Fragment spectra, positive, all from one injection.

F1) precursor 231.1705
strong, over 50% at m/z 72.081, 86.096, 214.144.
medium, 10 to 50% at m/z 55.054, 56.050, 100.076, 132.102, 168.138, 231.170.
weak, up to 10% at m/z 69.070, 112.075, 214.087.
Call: Likely formula C11H22N2O3 ([M+H]+, ion C11H23N2O3+). Class: Carboxylic acids and derivatives. Observed at 206 s.
Candidates for C11H22N2O3 [M+H]+, with the chance of each: 15% Valylleucine, CC(C)CC(NC(=O)C(N)C(C)C)C(=O)O; 9% ValylIsoleucine, CCC(C)C(NC(=O)C(N)C(C)C)C(=O)O; 76% none of these
Fragment ions: 55.054 C4H7+ loss of C7H16N2O3; 56.050 C3H6N+ loss of C8H17NO3; 69.070 C5H9+ loss of C6H14N2O3; 72.081 C4H10N+ loss of C7H13NO3; 86.096 C5H12N+ loss of C6H11NO3; 100.076 C5H10NO+ loss of C6H13NO2; 112.075 C6H10NO+ loss of C5H13NO2; 132.102 C6H14NO2+ loss of C5H9NO; 168.138 C10H18NO+ loss of CH5NO2; 214.144 C11H20NO3+ loss of NH3; 231.170 precursor

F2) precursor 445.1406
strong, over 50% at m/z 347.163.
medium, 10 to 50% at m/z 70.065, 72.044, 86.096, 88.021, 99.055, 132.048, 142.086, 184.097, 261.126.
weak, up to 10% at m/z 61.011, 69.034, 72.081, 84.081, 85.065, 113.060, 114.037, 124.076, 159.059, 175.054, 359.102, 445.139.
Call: Likely formula C15H29N2O9PS ([M+H]+, ion C15H30N2O9PS+). Class: Carboxylic acids and derivatives. Observed at 205 s.
Fragment ions: 61.011 C2H5S+; 69.034 C4H5O+; 70.065 C4H8N+; 72.044 C3H6NO+; 72.081 C4H10N+; 84.081 C5H10N+; 85.065 C5H9O+; 86.096 C5H12N+; 88.021 C3H6NS+; 99.055 C4H7N2O+; 113.060 C6H9O2+; 114.037 C5H8NS+; 124.076 C7H10NO+; 132.048 C5H10NOS+; 142.086 C7H12NO2+; 159.059 C6H11N2OS+; 184.097 C9H14NO3+; 261.126 C11H21N2O3S+ loss of C4H9O6P; 347.163 C15H27N2O5S+ loss of H3PO4; 445.139 precursor

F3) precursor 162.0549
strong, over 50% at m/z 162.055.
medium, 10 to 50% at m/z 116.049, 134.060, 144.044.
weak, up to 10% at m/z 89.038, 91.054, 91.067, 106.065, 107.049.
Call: Ion formula C9H8NO2+; adduct and structure open. Class: Quinolines and derivatives. Observed at 202 s.
Fragment ions: 89.038 C7H5+ loss of C2H3NO2; 91.054 C7H7+ loss of C2HNO2; 106.065 C7H8N+ loss of C2O2; 107.049 C7H7O+ loss of C2HNO; 116.049 C8H6N+ loss of CH2O2; 134.060 C8H8NO+ loss of CO; 144.044 C9H6NO+ loss of H2O; 162.055 precursor

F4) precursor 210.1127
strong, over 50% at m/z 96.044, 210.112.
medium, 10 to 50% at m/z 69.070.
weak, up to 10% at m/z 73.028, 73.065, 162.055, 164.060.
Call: Tentative composition C11H16NO3+. Observed at 206 s.
Candidates for C11H15NO3 [M+H]+, with the chance of each: 14% 2-(3-hydroxypyridin-1-ium-1-yl)-4-methylpentanoate, CC(C)CC(C(=O)[O-])[n+]1cccc(O)c1; 86% none of these
Fragment ions: 69.070 C5H9+ loss of C6H7NO3; 73.028 C3H5O2+ loss of C8H11NO; 73.065 C4H9O+ loss of C7H7NO2; 96.044 C5H6NO+ loss of C6H10O2; 162.055 C9H8NO2+ loss of C2H8O; 210.112 precursor

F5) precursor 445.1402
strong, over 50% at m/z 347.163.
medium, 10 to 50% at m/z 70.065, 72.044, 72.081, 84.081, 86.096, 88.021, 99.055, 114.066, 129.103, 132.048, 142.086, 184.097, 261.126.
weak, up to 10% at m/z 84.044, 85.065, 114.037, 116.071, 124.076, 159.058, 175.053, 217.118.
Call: Likely formula C15H29N2O9PS ([M+H]+, ion C15H30N2O9PS+). Class: Carboxylic acids and derivatives. Observed at 208 s.
Fragment ions: 70.065 C4H8N+; 72.044 C3H6NO+; 72.081 C4H10N+; 84.044 C4H6NO+; 84.081 C5H10N+; 85.065 C5H9O+; 86.096 C5H12N+; 88.021 C3H6NS+; 99.055 C4H7N2O+; 114.037 C5H8NS+; 124.076 C7H10NO+; 129.103 C6H13N2O+; 132.048 C5H10NOS+; 142.086 C7H12NO2+; 159.058 C6H11N2OS+; 184.097 C9H14NO3+; 261.126 C11H21N2O3S+ loss of C4H9O6P; 347.163 C15H27N2O5S+ loss of H3PO4

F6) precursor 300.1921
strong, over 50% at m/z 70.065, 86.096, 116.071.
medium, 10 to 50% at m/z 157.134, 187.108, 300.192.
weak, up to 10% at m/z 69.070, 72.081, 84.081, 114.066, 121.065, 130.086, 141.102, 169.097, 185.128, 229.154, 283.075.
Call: Likely formula C14H25N3O4 ([M+H]+, ion C14H26N3O4+). Class: Carboxylic acids and derivatives. Observed at 205 s.
Candidates for C14H25N3O4 [M+H]+, with the chance of each: 20% Ala-Ile-Pro, CCC(C)C(NC(=O)C(C)N)C(=O)N1CCCC1C(=O)O; 7% Ala-Leu-Pro, CC(C)CC(NC(=O)C(C)N)C(=O)N1CCCC1C(=O)O; 73% none of these
Fragment ions: 69.070 C5H9+; 70.065 C4H8N+; 72.081 C4H10N+; 84.081 C5H10N+; 86.096 C5H12N+; 114.066 C4H8N3O+ loss of C10H18O3; 116.071 C5H10NO2+ loss of C9H16N2O2; 121.065 C8H9O+ loss of C6H17N3O3; 130.086 C6H12NO2+ loss of C8H14N2O2; 141.102 C7H13N2O+ loss of C7H13NO3; 157.134 C8H17N2O+ loss of C6H9NO3; 169.097 C8H13N2O2+ loss of C6H13NO2; 185.128 C9H17N2O2+ loss of C5H9NO2; 187.108 C8H15N2O3+ loss of C6H11NO; 229.154 C11H21N2O3+ loss of C3H5NO; 300.192 precursor

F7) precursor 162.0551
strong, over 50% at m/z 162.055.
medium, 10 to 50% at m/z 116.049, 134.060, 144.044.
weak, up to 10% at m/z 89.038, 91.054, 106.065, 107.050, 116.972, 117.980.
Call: Ion formula C9H8NO2+; adduct and structure open. Class: Quinolines and derivatives. Observed at 209 s.
Fragment ions: 89.038 C7H5+ loss of C2H3NO2; 91.054 C7H7+ loss of C2HNO2; 106.065 C7H8N+ loss of C2O2; 107.050 C7H7O+ loss of C2HNO; 116.049 C8H6N+ loss of CH2O2; 134.060 C8H8NO+ loss of CO; 144.044 C9H6NO+ loss of H2O; 162.055 precursor

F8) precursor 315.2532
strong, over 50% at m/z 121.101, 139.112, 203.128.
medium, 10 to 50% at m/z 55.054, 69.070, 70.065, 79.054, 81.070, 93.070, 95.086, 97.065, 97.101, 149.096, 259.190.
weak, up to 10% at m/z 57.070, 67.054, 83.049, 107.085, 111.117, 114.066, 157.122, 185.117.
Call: [M+H]+, C18H34O4, CCCCOC(=O)CCCCCCCCC(=O)OCCCC, Dibutyl sebacate [level 2]. Compound class: Fatty Acyls. Observed at 208 s.
Fragment ions: 55.054 C4H7+; 57.070 C4H9+ from *CCCC; 67.054 C5H7+; 69.070 C5H9+; 79.054 C6H7+; 81.070 C6H9+; 83.049 C5H7O+; 93.070 C7H9+; 95.086 C7H11+; 97.065 C6H9O+; 97.101 C7H13+; 107.085 C8H11+; 111.117 C8H15+; 121.101 C9H13+ loss of C9H22O4; 139.112 C9H15O+ loss of C9H20O3; 149.096 C10H13O+ loss of C8H22O3; 157.122 C9H17O2+ from *CCCCC(=O)OCCCC; 185.117 C10H17O3+ loss of C8H18O; 203.128 C10H19O4+ loss of C8H16; 259.190 C14H27O4+ from *OC(=O)CCCCCCCCC(=O)OCCCC

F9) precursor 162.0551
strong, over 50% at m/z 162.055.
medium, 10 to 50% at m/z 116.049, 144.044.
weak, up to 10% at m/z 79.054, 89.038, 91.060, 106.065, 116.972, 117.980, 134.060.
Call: Likely formula C9H7NO2 ([M+H]+, ion C9H8NO2+). Class: Quinolines and derivatives. Observed at 216 s.
Candidates for C9H7NO2 [M+H]+, with the chance of each: 6% Quinoline-4,8-diol, Oc1ccnc2c(O)cccc12; 5% quinoline-2,6-diol, Oc1ccc2nc(O)ccc2c1; 4% 1,5-isoquinolinediol, O=c1[nH]ccc2c(O)cccc12; 4% 4,6-Dihydroxyquinoline, O=c1cc[nH]c2ccc(O)cc12; 81% none of these
Fragment ions: 79.054 C6H7+ loss of C3HNO2; 89.038 C7H5+ loss of C2H3NO2; 106.065 C7H8N+ loss of C2O2; 116.049 C8H6N+ loss of CH2O2; 134.060 C8H8NO+ loss of CO; 144.044 C9H6NO+ loss of H2O; 162.055 precursor

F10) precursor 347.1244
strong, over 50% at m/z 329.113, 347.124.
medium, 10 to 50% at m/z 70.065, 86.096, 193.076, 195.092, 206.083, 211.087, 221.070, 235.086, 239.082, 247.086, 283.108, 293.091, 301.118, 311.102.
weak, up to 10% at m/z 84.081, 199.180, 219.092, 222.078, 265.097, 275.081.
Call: Likely formula C17H18N2O6 ([M+H]+, ion C17H19N2O6+). Observed at 213 s.
Candidates for C17H18N2O6 [M+H]+, with the chance of each: 18% O=C(O)c1cc2c([nH]c3ccccc32)c(C(O)CC(O)C(O)CO)n1 (in silico); 82% none of these
Fragment ions: 70.065 C4H8N+; 84.081 C5H10N+; 86.096 C5H12N+; 193.076 C13H9N2+ loss of C4H10O6; 195.092 C13H11N2+ loss of C4H8O6; 206.083 C14H10N2+•; 211.087 C13H11N2O+ loss of C4H8O5; 219.092 C15H11N2+ loss of C2H8O6; 221.070 C14H9N2O+ loss of C3H10O5; 222.078 C14H10N2O+•; 235.086 C15H11N2O+ loss of C2H8O5; 239.082 C14H11N2O2+ loss of C3H8O4; 247.086 C16H11N2O+ loss of CH8O5; 265.097 C16H13N2O2+ loss of CH6O4; 275.081 C17H11N2O2+ loss of H8O4; 283.108 C16H15N2O3+ loss of CH2O2 + H2O; 293.091 C17H13N2O3+ loss of 3 H2O; 301.118 C16H17N2O4+ loss of CH2O2; 311.102 C17H15N2O4+ loss of 2 H2O; 329.113 C17H17N2O5+ loss of H2O; 347.124 precursor

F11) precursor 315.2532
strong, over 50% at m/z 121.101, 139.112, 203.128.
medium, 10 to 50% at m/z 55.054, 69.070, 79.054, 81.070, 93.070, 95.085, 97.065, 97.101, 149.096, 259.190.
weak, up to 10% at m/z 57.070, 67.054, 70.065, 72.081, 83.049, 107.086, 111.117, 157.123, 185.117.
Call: Level 2: Dibutyl sebacate | C18H34O4 | [M+H]+ | CCCCOC(=O)CCCCCCCCC(=O)OCCCC. Belongs to Lipids and lipid-like molecules > Fatty Acyls. Observed at 211 s.
Fragment ions: 55.054 C4H7+; 57.070 C4H9+ from *CCCC; 67.054 C5H7+; 69.070 C5H9+; 79.054 C6H7+; 81.070 C6H9+; 83.049 C5H7O+; 93.070 C7H9+; 95.085 C7H11+; 97.065 C6H9O+; 97.101 C7H13+; 107.086 C8H11+; 111.117 C8H15+; 121.101 C9H13+ loss of C9H22O4; 139.112 C9H15O+ loss of C9H20O3; 149.096 C10H13O+ loss of C8H22O3; 157.123 C9H17O2+ from *CCCCC(=O)OCCCC; 185.117 C10H17O3+ loss of C8H18O; 203.128 C10H19O4+ loss of C8H16; 259.190 C14H27O4+ from *OC(=O)CCCCCCCCC(=O)OCCCC

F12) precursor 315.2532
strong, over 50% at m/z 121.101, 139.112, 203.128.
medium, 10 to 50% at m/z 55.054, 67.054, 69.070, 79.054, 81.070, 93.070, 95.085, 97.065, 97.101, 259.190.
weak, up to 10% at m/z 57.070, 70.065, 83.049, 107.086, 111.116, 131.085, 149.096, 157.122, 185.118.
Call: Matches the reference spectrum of Dibutyl sebacate. Formula C18H34O4, ion [M+H]+, structure CCCCOC(=O)CCCCCCCCC(=O)OCCCC. Class: Fatty Acyls. Observed at 215 s.
Fragment ions: 55.054 C4H7+; 57.070 C4H9+ from *CCCC; 67.054 C5H7+; 69.070 C5H9+; 79.054 C6H7+; 81.070 C6H9+; 83.049 C5H7O+; 93.070 C7H9+; 95.085 C7H11+; 97.065 C6H9O+; 97.101 C7H13+; 107.086 C8H11+; 111.116 C8H15+; 121.101 C9H13+ loss of C9H22O4; 131.085 C10H11+ loss of C8H24O4; 139.112 C9H15O+ loss of C9H20O3; 149.096 C10H13O+ loss of C8H22O3; 157.122 C9H17O2+ from *CCCCC(=O)OCCCC; 185.118 C10H17O3+ loss of C8H18O; 203.128 C10H19O4+ loss of C8H16; 259.190 C14H27O4+ from *OC(=O)CCCCCCCCC(=O)OCCCC

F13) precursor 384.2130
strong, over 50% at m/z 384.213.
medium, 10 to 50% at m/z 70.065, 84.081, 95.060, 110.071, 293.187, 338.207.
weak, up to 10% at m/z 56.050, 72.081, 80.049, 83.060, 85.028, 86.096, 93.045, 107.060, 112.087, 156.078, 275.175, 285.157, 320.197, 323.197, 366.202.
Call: Likely formula C18H29N3O6 ([M+H]+, ion C18H30N3O6+). Observed at 212 s.
Candidates for C18H29N3O6 [M+H]+, with the chance of each: 12% O=C(O)CCCCCCCCCC(O)C(=O)NC(Cc1cnc[nH]1)C(=O)O (in silico); 3% O=C(CCCCCCCC(=O)OCCCO)NC(Cc1c[nH]cn1)C(=O)O (in silico); 85% none of these
Fragment ions: 56.050 C3H6N+; 70.065 C4H8N+; 72.081 C4H10N+; 80.049 C5H6N+; 83.060 C4H7N2+; 84.081 C5H10N+; 85.028 C4H5O2+; 86.096 C5H12N+; 93.045 C5H5N2+; 95.060 C5H7N2+; 107.060 C6H7N2+; 110.071 C5H8N3+; 112.087 C5H10N3+; 156.078 C6H10N3O2+; 275.175 C16H23N2O2+ loss of C2H7NO4; 293.187 C16H25N2O3+ loss of C2H5NO3; 320.197 C17H26N3O3+ loss of CH2O2 + H2O; 323.197 C17H27N2O4+ loss of CH3NO2; 338.207 C17H28N3O4+ loss of CH2O2; 366.202 C18H28N3O5+ loss of H2O; 384.213 precursor

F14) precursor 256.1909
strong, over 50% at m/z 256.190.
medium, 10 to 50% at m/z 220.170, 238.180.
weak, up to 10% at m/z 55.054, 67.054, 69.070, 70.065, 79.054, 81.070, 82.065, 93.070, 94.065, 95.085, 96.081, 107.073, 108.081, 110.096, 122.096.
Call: Ion formula C14H26NO3+; adduct and structure open. Observed at 215 s.
Fragment ions: 55.054 C4H7+; 67.054 C5H7+ loss of C9H19NO3; 69.070 C5H9+ loss of C9H17NO3; 70.065 C4H8N+ loss of C10H18O3; 79.054 C6H7+ loss of C8H19NO3; 81.070 C6H9+ loss of C8H17NO3; 82.065 C5H8N+ loss of C9H18O3; 93.070 C7H9+ loss of C7H17NO3; 94.065 C6H8N+ loss of C8H18O3; 95.085 C7H11+ loss of C7H15NO3; 96.081 C6H10N+ loss of C8H16O3; 108.081 C7H10N+ loss of C7H16O3; 110.096 C7H12N+ loss of C7H14O3; 122.096 C8H12N+ loss of C6H14O3; 220.170 C14H22NO+ loss of 2 H2O; 238.180 C14H24NO2+ loss of H2O; 256.190 precursor

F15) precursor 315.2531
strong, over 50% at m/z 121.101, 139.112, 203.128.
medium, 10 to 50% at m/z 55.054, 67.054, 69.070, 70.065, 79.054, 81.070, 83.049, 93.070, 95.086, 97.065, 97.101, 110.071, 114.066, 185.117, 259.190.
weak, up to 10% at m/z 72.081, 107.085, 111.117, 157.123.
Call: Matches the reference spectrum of Dibutyl sebacate. Formula C18H34O4, ion [M+H]+, structure CCCCOC(=O)CCCCCCCCC(=O)OCCCC. Class: Lipids and lipid-like molecules / Fatty Acyls. Observed at 204 s.
Fragment ions: 55.054 C4H7+; 67.054 C5H7+; 69.070 C5H9+; 79.054 C6H7+; 81.070 C6H9+; 83.049 C5H7O+; 93.070 C7H9+; 95.086 C7H11+; 97.065 C6H9O+; 97.101 C7H13+; 107.085 C8H11+; 111.117 C8H15+; 121.101 C9H13+ loss of C9H22O4; 139.112 C9H15O+ loss of C9H20O3; 157.123 C9H17O2+ from *CCCCC(=O)OCCCC; 185.117 C10H17O3+ loss of C8H18O; 203.128 C10H19O4+ loss of C8H16; 259.190 C14H27O4+ from *OC(=O)CCCCCCCCC(=O)OCCCC

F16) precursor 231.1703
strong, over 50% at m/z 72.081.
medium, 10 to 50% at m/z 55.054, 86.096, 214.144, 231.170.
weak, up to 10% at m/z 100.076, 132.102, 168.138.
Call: Likely formula C11H22N2O3 ([M+H]+, ion C11H23N2O3+). Class: Carboxylic acids and derivatives. Observed at 199 s.
Candidates for C11H22N2O3 [M+H]+, with the chance of each: 15% Valylleucine, CC(C)CC(NC(=O)C(N)C(C)C)C(=O)O; 9% ValylIsoleucine, CCC(C)C(NC(=O)C(N)C(C)C)C(=O)O; 76% none of these
Fragment ions: 55.054 C4H7+ loss of C7H16N2O3; 72.081 C4H10N+ loss of C7H13NO3; 86.096 C5H12N+ loss of C6H11NO3; 100.076 C5H10NO+ loss of C6H13NO2; 132.102 C6H14NO2+ loss of C5H9NO; 168.138 C10H18NO+ loss of CH5NO2; 214.144 C11H20NO3+ loss of NH3; 231.170 precursor

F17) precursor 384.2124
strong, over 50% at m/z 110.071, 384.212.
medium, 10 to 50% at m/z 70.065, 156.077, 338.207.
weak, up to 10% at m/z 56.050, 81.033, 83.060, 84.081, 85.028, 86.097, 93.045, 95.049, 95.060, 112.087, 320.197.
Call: Likely formula C18H29N3O6 ([M+H]+, ion C18H30N3O6+). Observed at 199 s.
Candidates for C18H29N3O6 [M+H]+, with the chance of each: 12% O=C(O)CCCCCCCCCC(O)C(=O)NC(Cc1cnc[nH]1)C(=O)O (in silico); 3% O=C(CCCCCCCC(=O)OCCCO)NC(Cc1c[nH]cn1)C(=O)O (in silico); 85% none of these
Fragment ions: 56.050 C3H6N+; 70.065 C4H8N+; 81.033 C5H5O+; 83.060 C4H7N2+; 84.081 C5H10N+; 85.028 C4H5O2+; 86.097 C5H12N+; 93.045 C5H5N2+; 95.049 C6H7O+; 95.060 C5H7N2+; 110.071 C5H8N3+; 112.087 C5H10N3+; 156.077 C6H10N3O2+; 320.197 C17H26N3O3+ loss of CH2O2 + H2O; 338.207 C17H28N3O4+ loss of CH2O2; 384.212 precursor

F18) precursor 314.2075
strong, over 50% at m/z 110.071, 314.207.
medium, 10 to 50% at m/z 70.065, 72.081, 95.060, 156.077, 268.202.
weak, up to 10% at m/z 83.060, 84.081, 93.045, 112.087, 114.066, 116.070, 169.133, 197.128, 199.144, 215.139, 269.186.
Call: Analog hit: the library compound | CCCCCCCCC(=O)NC(Cc1c[nH]cn1)C(=O)O | [M+H]+ | delta +18.0106 | +H2O. Ion formula C15H28N3O4+. The scaffold is a hypothesis. Observed at 202 s.
Fragment ions: 70.065 C4H8N+; 72.081 C4H10N+; 83.060 C4H7N2+; 84.081 C5H10N+; 93.045 C5H5N2+; 95.060 C5H7N2+; 110.071 C5H8N3+; 112.087 C5H10N3+; 116.070 C5H10NO2+ loss of C10H18N2O2; 156.077 C6H10N3O2+ loss of C9H18O2; 268.202 C14H26N3O2+ loss of CH2O2; 269.186 C14H25N2O3+ loss of CH3NO; 314.207 precursor

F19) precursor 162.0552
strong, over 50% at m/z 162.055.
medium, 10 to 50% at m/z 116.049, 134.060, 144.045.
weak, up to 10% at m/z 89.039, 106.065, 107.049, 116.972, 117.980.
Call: Ion formula C9H8NO2+; adduct and structure open. Class: Quinolines and derivatives. Observed at 212 s.
Fragment ions: 89.039 C7H5+ loss of C2H3NO2; 106.065 C7H8N+ loss of C2O2; 107.049 C7H7O+ loss of C2HNO; 116.049 C8H6N+ loss of CH2O2; 134.060 C8H8NO+ loss of CO; 144.045 C9H6NO+ loss of H2O; 162.055 precursor

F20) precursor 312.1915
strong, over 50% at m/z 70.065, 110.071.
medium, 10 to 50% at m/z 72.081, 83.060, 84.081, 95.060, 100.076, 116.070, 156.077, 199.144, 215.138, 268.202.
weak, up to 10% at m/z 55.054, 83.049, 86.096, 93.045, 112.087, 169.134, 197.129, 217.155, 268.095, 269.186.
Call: Ion formula C15H26N3O4+; adduct and structure open. Another ion of the same compound would help confirm this. Observed at 206 s.
Fragment ions: 55.054 C4H7+; 70.065 C4H8N+; 72.081 C4H10N+; 83.049 C5H7O+; 83.060 C4H7N2+; 84.081 C5H10N+; 86.096 C5H12N+; 93.045 C5H5N2+; 95.060 C5H7N2+; 100.076 C5H10NO+; 110.071 C5H8N3+; 112.087 C5H10N3+; 116.070 C5H10NO2+ loss of C10H16N2O2; 156.077 C6H10N3O2+ loss of C9H16O2; 169.134 C9H17N2O+ loss of C6H9NO3; 197.129 C10H17N2O2+ loss of C5H9NO2; 199.144 C10H19N2O2+ loss of C5H7NO2; 215.138 C10H19N2O3+ loss of C5H7NO; 217.155 C10H21N2O3+ loss of C5H5NO; 268.202 C14H26N3O2+ loss of CO2; 269.186 C14H25N2O3+ loss of HNCO

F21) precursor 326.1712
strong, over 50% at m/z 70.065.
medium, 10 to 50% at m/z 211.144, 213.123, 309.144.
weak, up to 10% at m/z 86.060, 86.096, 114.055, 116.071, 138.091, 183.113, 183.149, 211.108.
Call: Likely formula C15H23N3O5 ([M+H]+, ion C15H24N3O5+). Observed at 199 s.
Fragment ions: 70.065 C4H8N+; 86.060 C4H8NO+; 86.096 C5H12N+; 114.055 C5H8NO2+; 116.071 C5H10NO2+; 138.091 C8H12NO+ loss of C7H12N2O4; 183.113 C9H15N2O2+ loss of C6H9NO3; 183.149 C10H19N2O+ loss of C5H5NO4; 211.108 C10H15N2O3+ loss of C5H9NO2; 211.144 C11H19N2O2+ loss of C4H5NO3; 213.123 C10H17N2O3+ loss of C5H7NO2; 309.144 C15H21N2O5+ loss of NH3

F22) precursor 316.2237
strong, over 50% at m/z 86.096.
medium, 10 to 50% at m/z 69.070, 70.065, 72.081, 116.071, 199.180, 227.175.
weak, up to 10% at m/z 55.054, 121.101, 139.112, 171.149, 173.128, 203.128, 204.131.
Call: Likely formula C15H29N3O4 ([M+H]+, ion C15H30N3O4+). Observed at 210 s.
Fragment ions: 55.054 C4H7+; 69.070 C5H9+; 70.065 C4H8N+; 72.081 C4H10N+; 86.096 C5H12N+; 116.071 C5H10NO2+; 121.101 C9H13+ loss of C6H17N3O4; 139.112 C9H15O+ loss of C6H15N3O3; 171.149 C9H19N2O+ loss of C6H11NO3; 173.128 C8H17N2O2+ loss of C7H13NO2; 199.180 C11H23N2O+ loss of C4H7NO3; 203.128 C10H19O4+ loss of C5H11N3; 227.175 C12H23N2O2+ loss of C3H7NO2

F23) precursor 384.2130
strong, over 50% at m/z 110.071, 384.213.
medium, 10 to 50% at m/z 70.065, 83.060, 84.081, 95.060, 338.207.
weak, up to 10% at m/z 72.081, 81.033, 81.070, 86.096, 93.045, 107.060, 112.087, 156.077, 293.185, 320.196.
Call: Likely formula C18H29N3O6 ([M+H]+, ion C18H30N3O6+). Observed at 204 s.
Candidates for C18H29N3O6 [M+H]+, with the chance of each: 12% O=C(O)CCCCCCCCCC(O)C(=O)NC(Cc1cnc[nH]1)C(=O)O (in silico); 3% O=C(CCCCCCCC(=O)OCCCO)NC(Cc1c[nH]cn1)C(=O)O (in silico); 85% none of these
Fragment ions: 70.065 C4H8N+; 72.081 C4H10N+; 81.033 C5H5O+; 81.070 C6H9+; 83.060 C4H7N2+; 84.081 C5H10N+; 86.096 C5H12N+; 93.045 C5H5N2+; 95.060 C5H7N2+; 107.060 C6H7N2+; 110.071 C5H8N3+; 112.087 C5H10N3+; 156.077 C6H10N3O2+; 293.185 C16H25N2O3+ loss of C2H5NO3; 320.196 C17H26N3O3+ loss of CH2O2 + H2O; 338.207 C17H28N3O4+ loss of CH2O2; 384.213 precursor

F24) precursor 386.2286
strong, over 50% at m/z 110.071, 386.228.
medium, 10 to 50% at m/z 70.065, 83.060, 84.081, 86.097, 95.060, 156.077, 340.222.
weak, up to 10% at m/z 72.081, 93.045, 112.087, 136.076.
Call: Tentative composition C18H32N3O6+. Class: Carboxylic acids and derivatives. Observed at 206 s.
Fragment ions: 70.065 C4H8N+; 72.081 C4H10N+; 83.060 C4H7N2+; 84.081 C5H10N+; 86.097 C5H12N+; 93.045 C5H5N2+; 95.060 C5H7N2+; 110.071 C5H8N3+; 112.087 C5H10N3+; 136.076 C8H10NO+; 156.077 C6H10N3O2+; 340.222 C17H30N3O4+ loss of CH2O2; 386.228 precursor

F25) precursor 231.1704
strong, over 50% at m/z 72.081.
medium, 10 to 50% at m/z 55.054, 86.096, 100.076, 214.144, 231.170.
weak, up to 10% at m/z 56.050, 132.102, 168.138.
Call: Likely formula C11H22N2O3 ([M+H]+, ion C11H23N2O3+). Class: Carboxylic acids and derivatives. Observed at 202 s.
Candidates for C11H22N2O3 [M+H]+, with the chance of each: 15% Valylleucine, CC(C)CC(NC(=O)C(N)C(C)C)C(=O)O; 9% ValylIsoleucine, CCC(C)C(NC(=O)C(N)C(C)C)C(=O)O; 76% none of these
Fragment ions: 55.054 C4H7+ loss of C7H16N2O3; 56.050 C3H6N+ loss of C8H17NO3; 72.081 C4H10N+ loss of C7H13NO3; 86.096 C5H12N+ loss of C6H11NO3; 100.076 C5H10NO+ loss of C6H13NO2; 132.102 C6H14NO2+ loss of C5H9NO; 168.138 C10H18NO+ loss of CH5NO2; 214.144 C11H20NO3+ loss of NH3; 231.170 precursor

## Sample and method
Organism: Mus musculus
Instrument: Q Exactive
Genotype: Baat knockout
Material: feces
Extract: 70% methanol
Study: BAAT knockout mouse metabolome
Tags: Mouse, bile acid, BAAT
